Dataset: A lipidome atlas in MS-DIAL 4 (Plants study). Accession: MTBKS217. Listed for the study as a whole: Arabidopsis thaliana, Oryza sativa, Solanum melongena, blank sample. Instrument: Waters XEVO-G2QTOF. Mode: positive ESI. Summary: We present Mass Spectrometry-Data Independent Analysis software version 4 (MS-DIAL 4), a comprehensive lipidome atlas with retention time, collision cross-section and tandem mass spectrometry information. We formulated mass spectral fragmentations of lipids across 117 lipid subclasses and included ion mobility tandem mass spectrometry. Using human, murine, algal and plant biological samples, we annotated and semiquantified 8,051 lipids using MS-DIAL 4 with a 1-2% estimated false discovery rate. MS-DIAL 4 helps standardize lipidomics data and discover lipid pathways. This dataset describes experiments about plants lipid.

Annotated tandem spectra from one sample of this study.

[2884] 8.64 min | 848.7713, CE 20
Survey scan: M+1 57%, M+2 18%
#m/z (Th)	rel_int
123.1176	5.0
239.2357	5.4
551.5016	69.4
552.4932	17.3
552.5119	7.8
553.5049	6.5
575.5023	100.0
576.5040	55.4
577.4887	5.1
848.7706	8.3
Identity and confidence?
Level 3: TG 50:2 | C53H98O6 | [M+NH4]+.
Peaks:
- 123.1176: C9H15+
- 239.2357: C16H31O+
- 551.5016: C35H67O4+
- 575.5023: C37H67O4+
- 848.7706: C53H102NO6+ precursor

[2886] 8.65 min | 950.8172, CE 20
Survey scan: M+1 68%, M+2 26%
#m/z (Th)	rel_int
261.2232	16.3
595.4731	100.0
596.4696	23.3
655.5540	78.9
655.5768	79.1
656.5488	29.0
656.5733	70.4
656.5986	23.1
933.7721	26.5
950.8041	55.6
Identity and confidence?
Ion formula C61H108NO6+; adduct and structure open. Likely class: Glycerolipids.
Peaks:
- 595.4731: C39H63O4+
- 596.4696: C38H62NO4+
- 656.5986: C43H78NO3+

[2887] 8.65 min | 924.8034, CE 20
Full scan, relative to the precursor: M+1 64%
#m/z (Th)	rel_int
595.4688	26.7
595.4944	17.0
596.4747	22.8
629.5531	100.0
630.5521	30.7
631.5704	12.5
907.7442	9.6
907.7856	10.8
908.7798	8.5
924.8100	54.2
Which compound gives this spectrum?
[M+NH4]+ of TG 56:6, C59H102O6 (rule-based lipid annotation).
Peaks:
- 595.4688: C39H63O4+
- 595.4944: C36H67O6+
- 629.5531: C41H73O4+
- 924.8100: C59H106NO6+ precursor

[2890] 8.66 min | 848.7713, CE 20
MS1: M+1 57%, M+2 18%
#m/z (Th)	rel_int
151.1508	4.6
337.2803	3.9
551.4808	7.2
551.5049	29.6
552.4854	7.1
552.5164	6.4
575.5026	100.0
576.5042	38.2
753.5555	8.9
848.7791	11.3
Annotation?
triacylglycerol; TG 50:2; C53H98O6; [M+NH4]+. Only the total of carbons and double bonds is known.
Peaks:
- 551.5049: C35H67O4+
- 575.5026: C37H67O4+
- 848.7791: C53H102NO6+ precursor

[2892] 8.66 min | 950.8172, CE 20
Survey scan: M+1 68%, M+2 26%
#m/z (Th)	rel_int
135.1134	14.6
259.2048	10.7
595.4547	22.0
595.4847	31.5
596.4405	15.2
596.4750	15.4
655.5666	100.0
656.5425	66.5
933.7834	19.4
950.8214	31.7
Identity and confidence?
Ion formula C61H108NO6+; adduct and structure open.
Peaks:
- 259.2048: C18H27O+
- 655.5666: C43H75O4+
- 933.7834: C61H105O6+ loss of NH3
- 950.8214: C61H108NO6+ precursor

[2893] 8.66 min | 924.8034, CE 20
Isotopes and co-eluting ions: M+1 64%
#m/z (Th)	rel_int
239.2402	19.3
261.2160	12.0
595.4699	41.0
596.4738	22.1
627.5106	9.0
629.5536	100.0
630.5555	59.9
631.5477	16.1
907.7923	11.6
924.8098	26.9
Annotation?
Level 3: TG 56:6 | C59H102O6 | [M+NH4]+. Sum composition; the individual chains are not resolved.
Peaks:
- 595.4699: C39H63O4+
- 629.5536: C41H73O4+
- 924.8098: C59H106NO6+ precursor

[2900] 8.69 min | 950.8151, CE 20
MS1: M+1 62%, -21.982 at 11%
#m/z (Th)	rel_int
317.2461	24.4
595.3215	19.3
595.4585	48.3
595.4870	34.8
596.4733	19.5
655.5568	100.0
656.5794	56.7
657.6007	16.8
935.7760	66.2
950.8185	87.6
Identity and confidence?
Ion formula C61H108NO6+; adduct and structure open.
Peaks:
- 317.2461: C21H33O2+
- 656.5794: C39H78NO6+
- 950.8185: C61H108NO6+ precursor

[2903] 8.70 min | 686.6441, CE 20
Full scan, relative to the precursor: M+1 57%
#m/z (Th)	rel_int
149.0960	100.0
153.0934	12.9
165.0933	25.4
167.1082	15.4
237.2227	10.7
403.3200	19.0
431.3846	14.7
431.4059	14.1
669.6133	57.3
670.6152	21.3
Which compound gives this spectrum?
Ion formula C45H84NO3+; adduct and structure open.
Peaks:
- 149.0960: C10H13O+
- 237.2227: C16H29O+
- 403.3200: C26H43O3+
- 431.3846: C29H51O2+
- 669.6133: C45H81O3+ loss of NH3

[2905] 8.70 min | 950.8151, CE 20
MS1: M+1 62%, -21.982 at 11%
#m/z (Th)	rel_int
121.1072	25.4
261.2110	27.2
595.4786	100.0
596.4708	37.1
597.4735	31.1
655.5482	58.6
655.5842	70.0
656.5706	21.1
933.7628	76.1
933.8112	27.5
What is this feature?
Ion formula C61H108NO6+; adduct and structure open. Likely class: Glycerolipids.
Peaks:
- 596.4708: C38H62NO4+
- 655.5842: C40H79O6+

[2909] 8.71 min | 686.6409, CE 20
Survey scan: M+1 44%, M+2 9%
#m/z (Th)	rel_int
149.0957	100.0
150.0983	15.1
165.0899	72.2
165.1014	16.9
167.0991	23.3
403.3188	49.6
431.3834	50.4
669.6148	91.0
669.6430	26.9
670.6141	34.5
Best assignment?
Ion formula C45H84NO3+; adduct and structure open.
Peaks:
- 149.0957: C10H13O+
- 165.0899: C10H13O2+
- 403.3188: C26H43O3+
- 669.6148: C45H81O3+ loss of NH3
- 670.6141: C44H80NO3+ loss of CH4

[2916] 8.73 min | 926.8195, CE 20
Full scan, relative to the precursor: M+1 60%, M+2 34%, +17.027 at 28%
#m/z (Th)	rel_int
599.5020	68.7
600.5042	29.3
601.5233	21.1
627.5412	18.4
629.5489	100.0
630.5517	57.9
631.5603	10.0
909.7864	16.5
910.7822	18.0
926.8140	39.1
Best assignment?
Lipid: TG 56:5 (C59H104O6, [M+NH4]+). Only the total of carbons and double bonds is known.
Peaks:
- 599.5020: C39H67O4+
- 601.5233: C39H69O4+
- 629.5489: C41H73O4+
- 631.5603: C41H75O4+
- 909.7864: C59H105O6+ loss of NH3
- 910.7822: C58H104NO6+ loss of CH4
- 926.8140: C59H108NO6+ precursor

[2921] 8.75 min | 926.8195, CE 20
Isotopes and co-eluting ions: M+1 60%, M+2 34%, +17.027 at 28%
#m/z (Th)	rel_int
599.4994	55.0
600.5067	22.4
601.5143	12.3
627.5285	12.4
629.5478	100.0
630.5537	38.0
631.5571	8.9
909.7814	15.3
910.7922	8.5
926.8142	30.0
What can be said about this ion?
triacylglycerol; TG 56:5; C59H104O6; [M+NH4]+.
Peaks:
- 599.4994: C39H67O4+
- 601.5143: C39H69O4+
- 629.5478: C41H73O4+
- 910.7922: C58H104NO6+ loss of CH4
- 926.8142: C59H108NO6+ precursor

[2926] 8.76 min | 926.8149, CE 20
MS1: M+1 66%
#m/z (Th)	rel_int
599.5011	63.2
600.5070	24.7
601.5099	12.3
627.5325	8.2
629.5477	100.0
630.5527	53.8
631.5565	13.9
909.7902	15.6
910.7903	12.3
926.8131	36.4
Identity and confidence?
Level 3: TG 56:5 | C59H104O6 | [M+NH4]+.
Peaks:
- 599.5011: C39H67O4+
- 627.5325: C41H71O4+
- 629.5477: C41H73O4+
- 909.7902: C59H105O6+ loss of NH3
- 910.7903: C58H104NO6+ loss of CH4
- 926.8131: C59H108NO6+ precursor

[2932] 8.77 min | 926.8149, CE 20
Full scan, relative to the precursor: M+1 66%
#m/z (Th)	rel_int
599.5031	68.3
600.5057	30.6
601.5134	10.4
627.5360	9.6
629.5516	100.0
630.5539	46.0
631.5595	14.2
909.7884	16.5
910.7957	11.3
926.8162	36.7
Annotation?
Level 3: TG 56:5 | C59H104O6 | [M+NH4]+.
Peaks:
- 599.5031: C39H67O4+
- 601.5134: C39H69O4+
- 627.5360: C41H71O4+
- 629.5516: C41H73O4+
- 909.7884: C59H105O6+ loss of NH3
- 926.8162: C59H108NO6+ precursor

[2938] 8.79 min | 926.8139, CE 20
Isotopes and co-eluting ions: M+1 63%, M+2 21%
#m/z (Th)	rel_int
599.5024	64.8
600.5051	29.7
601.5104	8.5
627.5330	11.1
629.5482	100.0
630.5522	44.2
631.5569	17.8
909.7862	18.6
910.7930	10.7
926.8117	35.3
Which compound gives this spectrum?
Lipid: TG 56:5 (C59H104O6, [M+NH4]+).
Peaks:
- 599.5024: C39H67O4+
- 627.5330: C41H71O4+
- 629.5482: C41H73O4+
- 909.7862: C59H105O6+ loss of NH3
- 926.8117: C59H108NO6+ precursor

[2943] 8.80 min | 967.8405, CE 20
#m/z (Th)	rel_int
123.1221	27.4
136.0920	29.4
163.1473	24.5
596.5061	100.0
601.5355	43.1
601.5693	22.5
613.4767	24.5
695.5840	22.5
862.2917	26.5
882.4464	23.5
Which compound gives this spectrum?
Ion formula C61H111N2O6+; adduct and structure open. This ion alone may not settle the call.
Peaks:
- 163.1473: C12H19+
- 596.5061: C39H66NO3+
- 601.5355: C36H73O6+

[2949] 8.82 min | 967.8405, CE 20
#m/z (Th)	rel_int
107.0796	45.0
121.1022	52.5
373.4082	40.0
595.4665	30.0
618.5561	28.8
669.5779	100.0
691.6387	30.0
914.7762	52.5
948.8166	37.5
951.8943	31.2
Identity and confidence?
Ion formula C61H111N2O6+; adduct and structure open. This ion alone may not settle the call.
Peaks:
- 595.4665: C34H63N2O6+

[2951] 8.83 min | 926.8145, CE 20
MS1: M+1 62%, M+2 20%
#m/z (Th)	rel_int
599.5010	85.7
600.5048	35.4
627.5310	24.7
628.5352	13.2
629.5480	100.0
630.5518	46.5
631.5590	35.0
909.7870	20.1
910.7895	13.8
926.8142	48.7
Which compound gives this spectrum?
Level 3: TG 56:5 | C59H104O6 | [M+NH4]+.
Peaks:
- 599.5010: C39H67O4+
- 627.5310: C41H71O4+
- 629.5480: C41H73O4+
- 909.7870: C59H105O6+ loss of NH3
- 910.7895: C58H104NO6+ loss of CH4
- 926.8142: C59H108NO6+ precursor

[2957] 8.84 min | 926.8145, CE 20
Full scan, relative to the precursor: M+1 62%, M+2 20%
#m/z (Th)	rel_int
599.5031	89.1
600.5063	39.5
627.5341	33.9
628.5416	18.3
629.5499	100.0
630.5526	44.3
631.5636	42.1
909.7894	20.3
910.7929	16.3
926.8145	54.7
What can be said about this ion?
Level 3: TG 56:5 | C59H104O6 | [M+NH4]+.
Peaks:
- 599.5031: C39H67O4+
- 627.5341: C41H71O4+
- 629.5499: C41H73O4+
- 631.5636: C41H75O4+
- 909.7894: C59H105O6+ loss of NH3
- 926.8145: C59H108NO6+ precursor

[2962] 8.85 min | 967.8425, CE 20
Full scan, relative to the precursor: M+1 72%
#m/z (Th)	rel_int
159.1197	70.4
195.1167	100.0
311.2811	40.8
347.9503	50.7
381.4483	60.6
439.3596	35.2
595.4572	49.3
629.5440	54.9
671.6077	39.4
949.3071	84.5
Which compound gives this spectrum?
Ion formula C61H111N2O6+; adduct and structure open. This ion alone may not settle the call.
Peaks:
- 195.1167: C15H15+
- 439.3596: C30H47O2+
- 629.5440: C36H73N2O6+
- 671.6077: C43H79N2O3+

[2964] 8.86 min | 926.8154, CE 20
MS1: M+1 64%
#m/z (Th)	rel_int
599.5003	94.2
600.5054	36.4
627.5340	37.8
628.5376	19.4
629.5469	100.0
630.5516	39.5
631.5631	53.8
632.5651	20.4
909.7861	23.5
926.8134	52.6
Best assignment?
Ion formula C59H108NO6+; adduct and structure open. Likely class: Glycerolipids.
Peaks:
- 599.5003: C39H67O4+
- 627.5340: C41H71O4+
- 629.5469: C41H73O4+
- 631.5631: C41H75O4+
- 909.7861: C59H105O6+ loss of NH3
- 926.8134: C59H108NO6+ precursor

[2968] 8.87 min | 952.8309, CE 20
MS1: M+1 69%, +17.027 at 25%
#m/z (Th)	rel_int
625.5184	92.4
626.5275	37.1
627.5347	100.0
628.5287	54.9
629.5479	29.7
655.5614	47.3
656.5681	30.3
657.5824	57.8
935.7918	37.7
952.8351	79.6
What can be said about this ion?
Ion formula C61H110NO6+; adduct and structure open.
Peaks:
- 625.5184: C41H69O4+
- 627.5347: C41H71O4+
- 628.5287: C40H70NO4+
- 629.5479: C41H73O4+
- 655.5614: C43H75O4+
- 657.5824: C43H77O4+
- 952.8351: C61H110NO6+ precursor

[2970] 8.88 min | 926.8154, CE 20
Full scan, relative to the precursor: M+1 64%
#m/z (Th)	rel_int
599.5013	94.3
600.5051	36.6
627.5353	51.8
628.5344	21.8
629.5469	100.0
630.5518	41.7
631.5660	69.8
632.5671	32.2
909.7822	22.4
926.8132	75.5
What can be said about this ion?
Ion formula C59H108NO6+; adduct and structure open. Likely class: Glycerolipids.
Peaks:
- 599.5013: C39H67O4+
- 627.5353: C41H71O4+
- 628.5344: C40H70NO4+
- 629.5469: C41H73O4+
- 631.5660: C41H75O4+
- 909.7822: C59H105O6+ loss of NH3
- 926.8132: C59H108NO6+ precursor

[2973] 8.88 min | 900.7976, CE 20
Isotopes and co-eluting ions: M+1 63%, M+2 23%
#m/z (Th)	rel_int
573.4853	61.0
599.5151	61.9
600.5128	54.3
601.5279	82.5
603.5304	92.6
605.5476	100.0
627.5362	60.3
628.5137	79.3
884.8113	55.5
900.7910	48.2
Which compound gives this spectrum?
Ion formula C57H106NO6+; adduct and structure open. Likely class: Glycerolipids.
Peaks:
- 573.4853: C37H65O4+
- 603.5304: C39H71O4+
- 605.5476: C39H73O4+
- 627.5362: C41H71O4+
- 900.7910: C57H106NO6+ precursor

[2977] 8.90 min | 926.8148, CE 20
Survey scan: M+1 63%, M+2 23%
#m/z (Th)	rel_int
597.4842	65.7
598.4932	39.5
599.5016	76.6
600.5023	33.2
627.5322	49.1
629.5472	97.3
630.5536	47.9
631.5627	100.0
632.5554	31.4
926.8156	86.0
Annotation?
Ion formula C59H108NO6+; adduct and structure open. Likely class: Glycerolipids.
Peaks:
- 597.4842: C39H65O4+
- 599.5016: C39H67O4+
- 627.5322: C41H71O4+
- 629.5472: C41H73O4+
- 631.5627: C41H75O4+
- 632.5554: C40H74NO4+
- 926.8156: C59H108NO6+ precursor

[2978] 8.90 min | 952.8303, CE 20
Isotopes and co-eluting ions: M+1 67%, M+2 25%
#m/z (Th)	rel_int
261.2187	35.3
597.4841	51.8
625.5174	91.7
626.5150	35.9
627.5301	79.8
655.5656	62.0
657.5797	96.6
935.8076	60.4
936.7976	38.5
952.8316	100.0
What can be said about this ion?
Ion formula C61H110NO6+; adduct and structure open. Likely class: Glycerolipids.
Peaks:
- 597.4841: C39H65O4+
- 625.5174: C41H69O4+
- 626.5150: C40H68NO4+
- 627.5301: C41H71O4+
- 655.5656: C43H75O4+
- 657.5797: C43H77O4+
- 935.8076: C61H107O6+ loss of NH3
- 936.7976: C60H106NO6+ loss of CH4
- 952.8316: C61H110NO6+ precursor

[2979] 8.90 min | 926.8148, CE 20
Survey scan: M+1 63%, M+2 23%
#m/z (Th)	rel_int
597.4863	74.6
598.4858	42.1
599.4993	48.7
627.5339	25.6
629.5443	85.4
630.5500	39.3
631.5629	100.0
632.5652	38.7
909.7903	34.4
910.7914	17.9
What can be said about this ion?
Ion formula C59H108NO6+; adduct and structure open.
Peaks:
- 597.4863: C39H65O4+
- 598.4858: C38H64NO4+
- 599.4993: C39H67O4+
- 627.5339: C41H71O4+
- 631.5629: C41H75O4+
- 909.7903: C59H105O6+ loss of NH3
- 910.7914: C58H104NO6+ loss of CH4

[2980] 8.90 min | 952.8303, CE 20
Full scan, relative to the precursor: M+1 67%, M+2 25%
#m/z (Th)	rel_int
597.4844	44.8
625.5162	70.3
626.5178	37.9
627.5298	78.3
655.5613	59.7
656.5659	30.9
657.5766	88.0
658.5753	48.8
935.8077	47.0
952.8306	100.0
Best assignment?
Ion formula C61H110NO6+; adduct and structure open. Likely class: Glycerolipids.
Peaks:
- 597.4844: C39H65O4+
- 625.5162: C41H69O4+
- 626.5178: C40H68NO4+
- 627.5298: C41H71O4+
- 655.5613: C43H75O4+
- 656.5659: C42H74NO4+
- 657.5766: C43H77O4+
- 658.5753: C42H76NO4+
- 935.8077: C61H107O6+ loss of NH3
- 952.8306: C61H110NO6+ precursor

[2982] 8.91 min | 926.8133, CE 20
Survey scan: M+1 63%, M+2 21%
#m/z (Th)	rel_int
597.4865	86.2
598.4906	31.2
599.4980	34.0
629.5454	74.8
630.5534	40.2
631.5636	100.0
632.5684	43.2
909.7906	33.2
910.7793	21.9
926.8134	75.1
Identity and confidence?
Ion formula C59H108NO6+; adduct and structure open. Likely class: Glycerolipids.
Peaks:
- 597.4865: C39H65O4+
- 599.4980: C39H67O4+
- 629.5454: C41H73O4+
- 631.5636: C41H75O4+
- 909.7906: C59H105O6+ loss of NH3
- 910.7793: C58H104NO6+ loss of CH4
- 926.8134: C59H108NO6+ precursor

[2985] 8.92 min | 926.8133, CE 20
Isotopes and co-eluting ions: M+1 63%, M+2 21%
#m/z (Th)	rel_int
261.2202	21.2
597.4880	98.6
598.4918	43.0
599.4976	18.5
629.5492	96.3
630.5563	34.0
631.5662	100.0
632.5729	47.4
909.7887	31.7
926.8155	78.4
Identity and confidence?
Lipid: TG 56:5 (C59H104O6, [M+NH4]+).
Peaks:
- 261.2202: C18H29O+
- 597.4880: C39H65O4+
- 629.5492: C41H73O4+
- 631.5662: C41H75O4+
- 909.7887: C59H105O6+ loss of NH3
- 926.8155: C59H108NO6+ precursor

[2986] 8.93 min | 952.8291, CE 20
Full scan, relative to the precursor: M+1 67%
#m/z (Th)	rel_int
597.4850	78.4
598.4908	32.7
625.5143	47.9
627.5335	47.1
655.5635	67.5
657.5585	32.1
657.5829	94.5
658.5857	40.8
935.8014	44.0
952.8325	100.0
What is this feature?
triacylglycerol; TG 58:6; C61H106O6; [M+NH4]+.
Peaks:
- 597.4850: C39H65O4+
- 625.5143: C41H69O4+
- 627.5335: C41H71O4+
- 655.5635: C43H75O4+
- 657.5829: C43H77O4+
- 935.8014: C61H107O6+ loss of NH3
- 952.8325: C61H110NO6+ precursor

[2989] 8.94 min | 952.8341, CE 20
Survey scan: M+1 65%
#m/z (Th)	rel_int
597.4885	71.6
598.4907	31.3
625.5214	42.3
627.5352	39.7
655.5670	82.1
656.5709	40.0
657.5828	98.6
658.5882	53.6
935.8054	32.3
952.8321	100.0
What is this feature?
Level 3: TG 58:6 | C61H106O6 | [M+NH4]+.
Peaks:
- 597.4885: C39H65O4+
- 625.5214: C41H69O4+
- 627.5352: C41H71O4+
- 655.5670: C43H75O4+
- 657.5828: C43H77O4+
- 935.8054: C61H107O6+ loss of NH3
- 952.8321: C61H110NO6+ precursor

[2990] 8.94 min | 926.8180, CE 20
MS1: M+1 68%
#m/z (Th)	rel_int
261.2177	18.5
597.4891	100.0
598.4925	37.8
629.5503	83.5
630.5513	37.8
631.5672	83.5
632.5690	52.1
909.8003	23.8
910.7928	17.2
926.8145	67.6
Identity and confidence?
triacylglycerol; TG 56:5; C59H104O6; [M+NH4]+.
Peaks:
- 597.4891: C39H65O4+
- 629.5503: C41H73O4+
- 631.5672: C41H75O4+
- 926.8145: C59H108NO6+ precursor

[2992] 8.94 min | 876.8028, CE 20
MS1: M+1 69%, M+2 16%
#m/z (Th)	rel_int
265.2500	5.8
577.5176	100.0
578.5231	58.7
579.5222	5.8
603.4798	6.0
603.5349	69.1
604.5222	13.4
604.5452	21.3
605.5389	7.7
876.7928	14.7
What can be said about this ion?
triacylglycerol; TG 52:2; C55H102O6; [M+NH4]+.
Peaks:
- 577.5176: C37H69O4+
- 603.5349: C39H71O4+
- 876.7928: C55H106NO6+ precursor

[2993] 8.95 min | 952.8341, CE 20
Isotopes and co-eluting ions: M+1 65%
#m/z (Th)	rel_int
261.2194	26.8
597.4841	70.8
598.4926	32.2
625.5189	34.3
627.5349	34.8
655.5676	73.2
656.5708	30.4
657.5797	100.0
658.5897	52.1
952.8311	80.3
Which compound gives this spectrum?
Ion formula C61H110NO6+; adduct and structure open.
Peaks:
- 261.2194: C18H29O+
- 597.4841: C39H65O4+
- 625.5189: C41H69O4+
- 627.5349: C41H71O4+
- 655.5676: C43H75O4+
- 657.5797: C43H77O4+
- 952.8311: C61H110NO6+ precursor

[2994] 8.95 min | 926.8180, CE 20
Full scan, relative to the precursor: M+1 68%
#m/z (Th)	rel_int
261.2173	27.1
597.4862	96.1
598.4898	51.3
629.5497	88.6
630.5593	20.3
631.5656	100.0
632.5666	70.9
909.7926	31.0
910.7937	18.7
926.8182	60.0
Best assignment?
triacylglycerol; TG 56:5; C59H104O6; [M+NH4]+.
Peaks:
- 597.4862: C39H65O4+
- 629.5497: C41H73O4+
- 631.5656: C41H75O4+
- 909.7926: C59H105O6+ loss of NH3
- 926.8182: C59H108NO6+ precursor

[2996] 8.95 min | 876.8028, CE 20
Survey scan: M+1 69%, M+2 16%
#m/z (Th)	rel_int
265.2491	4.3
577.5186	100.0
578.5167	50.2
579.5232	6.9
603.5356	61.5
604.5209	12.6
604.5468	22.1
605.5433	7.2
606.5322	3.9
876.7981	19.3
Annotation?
Ion formula C55H106NO6+; adduct and structure open. Likely class: Glycerolipids.
Peaks:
- 577.5186: C37H69O4+
- 578.5167: C36H68NO4+
- 603.5356: C39H71O4+
- 604.5468: C35H74NO6+
- 876.7981: C55H106NO6+ precursor

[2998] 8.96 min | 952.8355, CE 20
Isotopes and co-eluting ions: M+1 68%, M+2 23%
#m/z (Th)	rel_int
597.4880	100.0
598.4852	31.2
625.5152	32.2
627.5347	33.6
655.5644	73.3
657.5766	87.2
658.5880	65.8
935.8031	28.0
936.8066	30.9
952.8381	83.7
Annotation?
Ion formula C61H110NO6+; adduct and structure open.
Peaks:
- 597.4880: C39H65O4+
- 598.4852: C38H64NO4+
- 625.5152: C41H69O4+
- 627.5347: C41H71O4+
- 655.5644: C43H75O4+
- 657.5766: C43H77O4+
- 935.8031: C61H107O6+ loss of NH3
- 936.8066: C60H106NO6+ loss of CH4
- 952.8381: C61H110NO6+ precursor
